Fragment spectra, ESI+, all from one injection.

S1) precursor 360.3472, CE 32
57.0702 <2> = C4H9+
70.0651 <3> = C4H8N+
71.0855 <1>
88.0756 <7> = C4H10NO+
102.0916 <5> = C5H12NO+
298.3106 <30> = C19H40NO+
324.3102 <1>
342.2101 <1>
342.3350 <1>
360.3466 <100> = C21H46NO3+ (precursor)
Result: The ion is C21H46NO3+. Confidence 0.99. tR 13.6 min.

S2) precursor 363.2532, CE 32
71.0854 <15> = C5H11+
99.0807 <20> = C6H11O+
213.1278 <30>
229.1589 <18> = C16H21O+
235.1697 <16> = C15H23O2+
247.1701 <19> = C16H23O2+
309.2230 <20>
327.2324 <62> = C22H31O2+
345.2420 <100> = C22H33O3+
363.2554 <16> = C22H35O4+ (precursor)
Result: The ion is C22H35O4+. Confidence 1.00. tR 13.8 min.

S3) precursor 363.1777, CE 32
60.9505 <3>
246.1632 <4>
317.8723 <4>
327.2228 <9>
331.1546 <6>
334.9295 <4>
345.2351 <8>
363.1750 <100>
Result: No confident match or formula. tR 13.6 min.

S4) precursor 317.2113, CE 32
159.0811 <7> = C11H11O+
173.0968 <7> = C12H13O+
201.0917 <14> = C13H13O2+
205.0862 <22> = C12H13O3+
215.1443 <8>
233.1542 <13> = C15H21O2+
271.2090 <7>
281.1906 <16> = C20H25O+
299.2007 <47> = C20H27O2+
317.2114 <100> = C20H29O3+ (precursor)
Result: The ion is C20H29O3+. Confidence 1.00. tR 14.2 min.
Structure candidates, most likely first: Prostaglandin E2, CCCCCC(O)C=CC1C(O)CC(=O)C1CC=CCCCC(=O)O as [M+H-2H2O]+, p=30% | Prostaglandin J2, CCCCCC(O)C=CC1C(=O)C=CC1CC=CCCCC(=O)O as [M+H-H2O]+, p=7% | something else, p=63%

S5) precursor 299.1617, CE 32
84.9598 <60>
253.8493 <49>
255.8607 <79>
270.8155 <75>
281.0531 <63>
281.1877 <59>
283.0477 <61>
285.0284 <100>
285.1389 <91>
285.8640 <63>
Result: No annotation. tR 13.9 min.

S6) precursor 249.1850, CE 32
93.0699 <15> = C7H9+
105.0701 <30> = C8H9+
119.0858 <42> = C9H11+
133.1013 <22> = C10H13+
147.0804 <25> = C10H11O+
161.0966 <23> = C11H13O+
165.0914 <17> = C10H13O2+
189.1636 <39> = C14H21+
231.1743 <28> = C16H23O+
249.1853 <100> = C16H25O2+ (precursor)
Result: The ion is C16H25O2+. Confidence 1.00. tR 13.8 min.

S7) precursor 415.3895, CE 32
57.0701 <1>
71.0858 <1>
95.0853 <1>
120.1022 <3>
296.2950 <100> = C19H38NO+
415.3941 <14> = C24H51N2O3+ (precursor)
Result: The ion is C24H51N2O3+. Confidence 0.98. tR 14.1 min.

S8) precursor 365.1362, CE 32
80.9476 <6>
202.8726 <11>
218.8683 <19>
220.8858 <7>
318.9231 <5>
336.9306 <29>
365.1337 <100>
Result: Unassigned. tR 14.3 min.

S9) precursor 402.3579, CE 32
55.9343 <3>
57.0699 <3>
72.9369 <3>
283.2634 <100> = C18H35O2+
334.1693 <4>
352.1800 <7>
370.1879 <9>
371.1868 <6>
388.2008 <7>
402.3582 <36> = C23H48NO4+ (precursor)
Result: The ion is C23H48NO4+. Confidence 0.97. tR 14.3 min.
Structure candidates, most likely first: 2-hexadecanoyloxyethyl-bis(2-hydroxyethyl)-methylazanium, CCCCCCCCCCCCCCCC(=O)OCC[N+](C)(CCO)CCO as [M]+, p=45% | 2-(2-prop-2-enoxyethoxy)ethyl hexadecanoate, C=CCOCCOCCOC(=O)CCCCCCCCCCCCCCC as [M+NH4]+, p=5% | 2-[2-[2-(methylamino)ethoxy]ethoxy]ethyl hexadecanoate, CCCCCCCCCCCCCCCC(=O)OCCOCCOCCNC as [M+H]+, p=5% | something else, p=45%

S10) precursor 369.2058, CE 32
255.1399 <9>
267.1389 <9> = C18H19O2+
285.1484 <7> = C18H21O3+
305.1913 <10> = C22H25O+
309.0991 <13>
309.1859 <8> = C21H25O2+
323.2014 <27> = C22H27O2+
333.1854 <16> = C23H25O2+
351.1969 <60> = C23H27O3+
369.2063 <100> = C23H29O4+ (precursor)
Result: The ion is C23H29O4+. Confidence 0.96. tR 13.8 min.

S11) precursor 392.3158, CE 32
57.0701 <3>
70.0651 <4> = C4H8N+
71.0854 <3>
88.0757 <11> = C4H10NO+
102.0911 <6> = C5H12NO+
105.0333 <13> = C7H5O+
149.0265 <2>
149.0600 <84> = C9H9O2+
270.2790 <69> = C17H36NO+
392.3167 <100> = C24H42NO3+ (precursor)
Result: Tentative composition C24H42NO3+. Confidence 0.71. tR 13.7 min.
Structure candidates for C24H41NO3 [M+H]+, most likely first: CCCCCCCCCCCCCN(CCO)CCOC(=O)c1ccccc1 (in silico), p=19% | something else, p=81%

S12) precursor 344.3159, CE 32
57.0701 <2> = C4H9+
74.0602 <6> = C3H8NO+
88.0758 <22> = C4H10NO+
116.0704 <3> = C5H10NO2+
134.0810 <4> = C5H12NO3+
255.2331 <5>
284.2950 <18> = C18H38NO+
296.9556 <2>
326.3044 <2>
344.3148 <100> = C20H42NO3+ (precursor)
Result: Ion C20H42NO3+, likely [M+H]+ of C20H41NO3; structure open. Confidence 0.90. tR 14.2 min.

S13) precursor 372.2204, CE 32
86.0057 <6> = C3H4NS+
116.0704 <4> = C5H10NO2+
132.0119 <34> = C4H6NO2S+
191.1797 <4> = C14H23+
266.1944 <9> = C16H28NS+
283.2636 <5>
308.2034 <6>
312.1998 <36> = C17H30NO2S+
326.2142 <26> = C18H32NO2S+
372.2205 <100> = C19H34NO4S+ (precursor)
Result: Tentative composition C19H34NO4S+. Confidence 0.70. tR 14.1 min.

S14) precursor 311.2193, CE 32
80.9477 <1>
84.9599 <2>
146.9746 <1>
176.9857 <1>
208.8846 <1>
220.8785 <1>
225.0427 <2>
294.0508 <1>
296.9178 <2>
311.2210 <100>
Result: No confident match or formula. tR 13.8 min.

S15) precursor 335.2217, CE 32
121.0651 <5> = C8H9O+
131.0856 <6> = C10H11+
147.0808 <6> = C10H11O+
149.0962 <11> = C10H13O+
163.1114 <7> = C11H15O+
281.1912 <4> = C20H25O+
289.2149 <4>
299.2008 <21> = C20H27O2+
317.2110 <62> = C20H29O3+
335.2208 <100> = C20H31O4+ (precursor)
Result: The ion is C20H31O4+. Confidence 1.00. tR 13.6 min.

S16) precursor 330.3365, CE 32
57.0700 <2> = C4H9+
70.0651 <2>
71.0851 <1> = C5H11+
88.0756 <6>
98.9845 <5>
102.0912 <1>
106.0862 <4>
296.9524 <1>
312.3256 <5> = C20H42NO+
330.3368 <100> = C20H44NO2+ (precursor)
Result: The ion is C20H44NO2+. Confidence 1.00. tR 14.0 min.

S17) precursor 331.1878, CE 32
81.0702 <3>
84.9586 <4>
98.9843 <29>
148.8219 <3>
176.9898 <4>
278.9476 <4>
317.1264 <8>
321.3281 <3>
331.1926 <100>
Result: Unassigned. tR 13.7 min.

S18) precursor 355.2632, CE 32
95.0859 <4> = C7H11+
107.0857 <4> = C8H11+
119.0859 <4> = C9H11+
133.1018 <4> = C10H13+
145.1017 <6> = C11H13+
159.1161 <6> = C12H15+
199.1489 <5> = C15H19+
213.1633 <7> = C16H21+
245.1552 <6>
355.2647 <100> = C24H35O2+ (precursor)
Result: The ion is C24H35O2+. Confidence 1.00. tR 14.2 min.

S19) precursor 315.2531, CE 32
57.0705 <51> = C4H9+
71.0857 <36> = C5H11+
80.9479 <23>
81.0699 <31> = C6H9+
83.0857 <32> = C6H11+
95.0859 <31> = C7H11+
121.1015 <30> = C9H13+
141.1274 <100> = C9H17O+
279.2307 <51>
301.0563 <64>
Result: Ion C18H35O4+, likely [M+H]+ of C18H34O4; structure open. Confidence 0.91. tR 14.3 min.
Structure candidates for C18H34O4 [M+H]+, most likely first: 8-hydroxy-8-(3-octyloxiran-2-yl)octanoic acid, CCCCCCCCC1OC1C(O)CCCCCCC(=O)O, p=24% | something else, p=76%

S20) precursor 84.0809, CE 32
53.0029 <2>
55.0546 <3> = C4H7+
56.0498 <44> = C3H6N+
56.9651 <11>
57.0705 <2> = C4H9+
67.0544 <2> = C5H7+
69.0576 <3>
71.9520 <32>
84.0811 <100> = C5H10N+ (precursor)
Result: The ion is C5H10N+. Confidence 1.00. tR 14.1 min.
Structure candidates, most likely first: Prolinol, OCC1CCCN1 as [M+H-H2O]+, p=18% | piperidin-3-ol, OC1CCCNC1 as [M+H-H2O]+, p=10% | Tetrahydropyridine, C1=CNCCC1 as [M+H]+, p=5% | something else, p=67%

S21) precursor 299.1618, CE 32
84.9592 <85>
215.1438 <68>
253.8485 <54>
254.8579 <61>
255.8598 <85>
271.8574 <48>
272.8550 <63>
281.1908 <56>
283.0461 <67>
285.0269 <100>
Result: No annotation. tR 14.0 min.

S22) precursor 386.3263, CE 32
60.0808 <7> = C3H10N+
80.9478 <4>
85.0286 <100> = C4H5O2+
144.0992 <3>
302.7950 <4>
327.2529 <13> = C19H35O4+
386.3279 <86> = C22H44NO4+ (precursor)
Result: Fragments are those of a acylcarnitine. Mass fits CAR 15:0, C22H43NO4, as [M+H]+. tR 13.9 min.

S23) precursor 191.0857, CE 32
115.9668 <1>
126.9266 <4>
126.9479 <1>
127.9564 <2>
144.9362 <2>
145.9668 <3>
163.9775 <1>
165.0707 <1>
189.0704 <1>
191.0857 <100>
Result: No annotation. tR 14.1 min.

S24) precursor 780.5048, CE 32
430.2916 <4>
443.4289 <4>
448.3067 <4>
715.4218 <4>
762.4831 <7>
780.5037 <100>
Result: Not annotated. tR 14.1 min.

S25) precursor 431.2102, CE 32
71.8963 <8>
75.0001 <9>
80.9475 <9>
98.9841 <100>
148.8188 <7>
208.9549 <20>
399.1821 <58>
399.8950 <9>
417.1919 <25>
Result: No confident match or formula. tR 13.6 min.

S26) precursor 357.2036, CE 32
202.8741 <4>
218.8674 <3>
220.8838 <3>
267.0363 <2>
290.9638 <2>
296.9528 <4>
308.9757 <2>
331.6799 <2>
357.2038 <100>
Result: No annotation. tR 14.0 min.

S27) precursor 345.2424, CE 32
83.0855 <13> = C6H11+
99.0807 <14> = C6H11O+
185.1320 <11> = C14H17+
195.1170 <12>
213.1272 <20> = C15H17O+
215.1431 <14> = C15H19O+
229.1599 <12> = C16H21O+
309.2219 <18> = C22H29O+
327.2323 <49> = C22H31O2+
345.2429 <100> = C22H33O3+ (precursor)
Result: The ion is C22H33O3+. Confidence 1.00. tR 13.8 min.

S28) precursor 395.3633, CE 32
80.9479 <9>
125.1395 <4>
197.2018 <41> = C12H25N2+
304.1877 <5>
335.1135 <6>
377.3517 <29> = C24H45N2O+
395.3631 <100> = C24H47N2O2+ (precursor)
Result: The ion is C24H47N2O2+. Confidence 0.97. tR 14.0 min.

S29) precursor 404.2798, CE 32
126.0908 <4> = C7H12NO+
146.1199 <2>
164.1072 <3> = C10H14NO+
191.1079 <5>
196.1694 <34> = C12H22NO+
221.1813 <2>
238.9367 <3>
386.2691 <6> = C24H36NO3+
394.7315 <5>
404.2816 <100> = C24H38NO4+ (precursor)
Result: The ion is C24H38NO4+. Confidence 0.93. tR 13.8 min.
Structure candidates for C24H37NO4 [M+H]+, most likely first: COC1CC(=O)C23C(=O)NC(CC(C)C)C2C(C)C(C)=CC3C=C(C)CCC1O, p=20% | something else, p=80%

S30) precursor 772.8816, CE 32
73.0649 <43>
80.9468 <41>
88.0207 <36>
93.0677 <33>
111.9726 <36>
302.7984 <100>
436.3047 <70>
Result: Unknown. tR 14.1 min.

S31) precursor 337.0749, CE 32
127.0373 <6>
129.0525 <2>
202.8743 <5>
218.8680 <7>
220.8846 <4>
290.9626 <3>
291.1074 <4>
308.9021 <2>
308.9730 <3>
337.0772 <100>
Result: Unknown. tR 13.8 min.

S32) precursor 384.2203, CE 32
86.0059 <9> = C3H4NS+
119.0855 <7> = C9H11+
130.0865 <15> = C6H12NO2+
132.0115 <42> = C4H6NO2S+
189.1647 <10> = C14H21+
206.0479 <7> = C7H12NO4S+
264.1781 <12> = C16H26NS+
310.1833 <47> = C17H28NO2S+
338.2148 <47> = C19H32NO2S+
384.2202 <100> = C20H34NO4S+ (precursor)
Result: Ion C20H34NO4S+, likely [M+H]+ of C20H33NO4S; structure open. Confidence 0.96. tR 13.8 min.

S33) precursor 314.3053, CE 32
57.0697 <5> = C4H9+
86.0597 <11> = C4H8NO+
91.0540 <5> = C7H7+
100.0766 <6> = C5H10NO+
255.2318 <100> = C16H31O2+
282.0529 <4>
296.2943 <44> = C19H38NO+
300.0623 <21>
301.0588 <6>
314.3045 <82> = C19H40NO2+ (precursor)
Result: The ion is C19H40NO2+. Confidence 0.98. tR 13.6 min.

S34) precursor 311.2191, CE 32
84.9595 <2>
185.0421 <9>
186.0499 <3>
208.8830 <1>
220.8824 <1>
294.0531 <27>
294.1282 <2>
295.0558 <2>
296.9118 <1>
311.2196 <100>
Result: No annotation. tR 13.7 min.

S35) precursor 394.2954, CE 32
60.0810 <11> = C3H10N+
79.0540 <6> = C6H7+
85.0285 <92> = C4H5O2+
93.0698 <7> = C7H9+
107.0865 <5> = C8H11+
121.1014 <6> = C9H13+
135.1162 <5> = C10H15+
144.1025 <6> = C7H14NO2+
335.2232 <25> = C20H31O4+
394.2981 <100> = C23H40NO4+ (precursor)
Result: [M+H]+ of CAR 16:3, C23H39NO4 (rule-based lipid annotation). tR 13.6 min.

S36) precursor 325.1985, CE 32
111.1169 <10> = C8H15+
127.0365 <25> = C4H8NaO3+
202.8745 <6>
218.8681 <4>
220.8843 <6>
221.1506 <5> = C12H22NaO2+
296.9561 <5>
308.9717 <3>
314.9639 <3>
325.1982 <100> = C16H30NaO5+ (precursor)
Result: Ion C16H30NaO5+, likely [M+Na]+ of C16H30O5; structure open. Confidence 0.92. tR 13.8 min.
Structure candidates for C16H30O5 [M+Na]+, most likely first: CC(C)C(=O)OCC(C)(C)C(OC(=O)C(C)(C)O)C(C)C (in silico), p=7% | CC(C)C(=O)OC(C(C)C)C(C)(C)COC(=O)C(C)(C)O (in silico), p=3% | something else, p=90%

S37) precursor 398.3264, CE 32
60.0811 <11> = C3H10N+
85.0285 <100> = C4H5O2+
95.0856 <2>
121.1014 <2>
135.1169 <2>
144.1024 <5> = C7H14NO2+
219.2109 <2>
237.2216 <3>
339.2522 <7> = C20H35O4+
398.3271 <92> = C23H44NO4+ (precursor)
Result: The ion is C23H44NO4+. Confidence 1.00. tR 13.9 min.

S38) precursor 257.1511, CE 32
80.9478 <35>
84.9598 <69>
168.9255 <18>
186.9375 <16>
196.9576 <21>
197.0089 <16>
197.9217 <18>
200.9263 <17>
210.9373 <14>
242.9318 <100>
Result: Not annotated. tR 13.9 min.

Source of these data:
Source: Homo sapiens
Acquired on: Thermo Q Exactive HF-X Orbitrap
Preparation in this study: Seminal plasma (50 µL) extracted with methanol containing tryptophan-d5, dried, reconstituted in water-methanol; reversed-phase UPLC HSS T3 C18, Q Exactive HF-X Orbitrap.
Birth outcome: Not-live birth
Clinical group: low semen quality
Material: seminal plasma
Sample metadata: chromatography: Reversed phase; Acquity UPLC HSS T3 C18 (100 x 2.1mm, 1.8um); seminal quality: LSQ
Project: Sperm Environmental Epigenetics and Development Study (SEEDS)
